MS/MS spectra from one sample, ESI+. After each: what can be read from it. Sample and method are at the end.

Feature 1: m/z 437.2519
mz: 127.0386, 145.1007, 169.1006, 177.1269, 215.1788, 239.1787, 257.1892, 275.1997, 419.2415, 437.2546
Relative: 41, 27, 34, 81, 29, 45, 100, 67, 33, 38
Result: Ion formula C24H37O7+; adduct and structure open. (p = 0.93). Retention 559 s.
Annotated peaks: 437.2546: C24H37O7+ (precursor); 419.2415: C24H35O6+ (loss of H2O); 275.1997: C18H27O2+; 257.1892: C18H25O+; 239.1787: C18H23+; 215.1788: C16H23+; 177.1269: C12H17O+; 169.1006: C13H13+; 145.1007: C11H13+; 127.0386: C6H7O3+

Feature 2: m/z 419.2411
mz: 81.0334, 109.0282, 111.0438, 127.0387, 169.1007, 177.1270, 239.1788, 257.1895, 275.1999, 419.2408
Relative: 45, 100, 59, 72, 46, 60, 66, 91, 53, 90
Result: Ion formula C24H35O6+; adduct and structure open. (p = 0.99) Possibly an in-source product of scan 1. Retention 559 s.
Annotated peaks: 419.2408: C24H35O6+ (precursor); 275.1999: C18H27O2+; 257.1895: C18H25O+; 239.1788: C18H23+; 177.1270: C12H17O+; 169.1007: C13H13+; 127.0387: C6H7O3+; 111.0438: C6H7O2+; 109.0282: C6H5O2+; 81.0334: C5H5O+

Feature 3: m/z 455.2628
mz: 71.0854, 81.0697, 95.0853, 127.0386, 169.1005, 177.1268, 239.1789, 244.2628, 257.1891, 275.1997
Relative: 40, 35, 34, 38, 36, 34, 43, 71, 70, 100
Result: Ion formula C24H39O8+; adduct and structure open. (p = 0.94). Retention 560 s.
Annotated peaks: 275.1997: C18H27O2+; 257.1891: C18H25O+; 239.1789: C18H23+; 177.1268: C12H17O+; 169.1005: C13H13+; 127.0386: C6H7O3+; 95.0853: C7H11+; 81.0697: C6H9+; 71.0854: C5H11+

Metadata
Species: Alternaria
Instrument: Q Exactive
Extract: ethyl acetate
Method: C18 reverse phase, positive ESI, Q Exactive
Time: 3 weeks
Material: fungal culture extract
Study: Chemical and Genetic Fungal Diversity
Tags: LCMS, ALTERNARIA
